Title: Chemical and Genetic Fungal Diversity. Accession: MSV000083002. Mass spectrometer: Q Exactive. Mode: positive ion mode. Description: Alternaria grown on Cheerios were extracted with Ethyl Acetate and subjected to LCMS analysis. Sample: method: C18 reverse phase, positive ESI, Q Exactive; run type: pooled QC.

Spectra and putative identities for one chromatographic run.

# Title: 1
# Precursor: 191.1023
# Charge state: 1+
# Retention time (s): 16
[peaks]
62.060 / 100.0% (C2H8NO+); 105.963 / 95.5%; 174.076 / 56.8% (C7H12NO4+ loss of NH3)
128.070 / 39.2% (C6H10NO2+ loss of CH5NO2); 84.044 / 37.2% (C4H6NO+); 174.148 / 29.2%
167.963 / 28.7%; 149.952 / 26.8%; 130.050 / 23.0% (C5H8NO3+ loss of C2H7NO)
191.102 / 18.6% (C7H15N2O4+ (precursor)); 173.092 / 15.5% (C7H13N2O3+ loss of H2O); 74.096 / 10.4% (C4H12N+)
128.019 / 9.9%; 74.060 / 9.1% (C3H8NO+)
Result: Ion C7H15N2O4+, likely [M+H]+ of C7H14N2O4; structure open. Likely class: Carboxylic acids and derivatives. (p = 0.96).
Chance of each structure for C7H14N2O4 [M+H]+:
n5-(2-hydroxyethyl)-l-glutamine, NC(CCC(=O)NCCO)C(=O)O (28%)
2-amino-5-(2-aminoethoxy)-5-oxopentanoic acid, NCCOC(=O)CCC(N)C(=O)O (17%)
none of these (55%)

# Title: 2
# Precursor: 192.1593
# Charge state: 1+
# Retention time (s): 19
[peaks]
192.159 / 100.0% (C9H22NO3+ (precursor)); 174.148 / 63.6% (C9H20NO2+ loss of H2O); 107.960 / 25.7%
161.059 / 18.1%; 98.096 / 16.9% (C6H12N+ loss of C3H10O3); 156.138 / 15.7% (C9H18NO+ loss of 2 H2O)
116.107 / 8.2% (C6H14NO+ loss of C3H8O2); 169.960 / 8.1%; 151.949 / 7.1%
175.152 / 4.3%; 174.055 / 4.1%; 62.060 / 4.0% (C2H8NO+)
105.070 / 3.9% (C8H9+ loss of CH13NO3); 128.019 / 3.5%
Result: Ion C9H22NO3+, likely [M+H]+ of C9H21NO3; structure open. (p = 0.98).
Chance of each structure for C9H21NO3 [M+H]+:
Triisopropanolamine, CC(O)CN(CC(C)O)CC(C)O (41%)
1-[2-hydroxypropan-2-yl(1-hydroxypropyl)amino]propan-1-ol, CCC(O)N(C(O)CC)C(C)(C)O (5%)
none of these (54%)

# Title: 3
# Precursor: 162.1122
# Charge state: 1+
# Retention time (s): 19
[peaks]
162.112 / 100.0% (C7H16NO3+ (precursor)); 103.039 / 18.5% (C4H7O3+ loss of C3H9N); 60.081 / 14.3% (C3H10N+)
144.065 / 11.0%; 102.055 / 7.5% (C4H8NO2+ loss of C3H8O); 84.044 / 6.7% (C4H6NO+ loss of C3H10O2)
116.070 / 6.0% (C5H10NO2+ loss of C2H6O); 102.091 / 4.5% (C5H12NO+ loss of C2H4O2); 85.028 / 4.2% (C4H5O2+ loss of C3H11NO)
70.065 / 4.1% (C4H8N+ loss of C3H8O3); 130.050 / 2.9%; 74.060 / 2.2% (C3H8NO+ loss of C4H8O2)
117.069 / 2.1%; 105.070 / 1.9%
Result: Ion formula C7H16NO3+; adduct and structure open. (p = 1.00)

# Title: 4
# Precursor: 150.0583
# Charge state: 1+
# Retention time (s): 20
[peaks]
104.053 / 100.0% (C4H10NS+ loss of CH2O2); 56.050 / 70.2% (C3H6N+ loss of C2H6O2S); 133.032 / 64.3% (C5H9O2S+ loss of NH3)
102.055 / 25.2% (C4H8NO2+ loss of CH4S); 61.011 / 22.3% (C2H5S+ loss of C3H7NO2); 128.019 / 20.4%
150.057 / 17.1% (C5H12NO2S+ (precursor)); 85.048 / 9.7%; 105.963 / 8.7%
84.044 / 8.3% (C4H6NO+ loss of CH6OS); 100.024 / 7.3%; 87.026 / 6.8% (C4H7S+ loss of CH5NO2)
74.060 / 6.0% (C3H8NO+ loss of C2H4OS); 146.030 / 5.2%
Result: Tentative: Methionine (C5H11NO2S, [M+H]+), CSCCC(N)C(=O)O, or a close isomer. (Organic acids and derivatives > Carboxylic acids and derivatives)

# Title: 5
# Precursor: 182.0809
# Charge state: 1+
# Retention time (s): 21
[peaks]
136.075 / 100.0% (C8H10NO+ loss of CH2O2); 165.054 / 52.8% (C9H9O3+ loss of NH3); 123.044 / 32.1% (C7H7O2+ loss of C2H5NO)
113.963 / 23.5%; 159.013 / 17.7%; 147.044 / 17.3% (C9H7O2+ loss of H2O + NH3)
119.049 / 15.9% (C8H7O+ loss of CH5NO2); 69.033 / 13.1%; 131.974 / 13.0%
182.080 / 10.9% (C9H12NO3+ (precursor)); 159.969 / 10.0%; 151.072 / 8.9%
141.958 / 6.0%; 137.079 / 4.6%
Result: Formula C9H11NO3, ion [M+H]+. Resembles Tyrosine (NC(Cc1ccc(O)cc1)C(=O)O) but not peak for peak; possibly an isomer. Class: Carboxylic acids and derivatives.
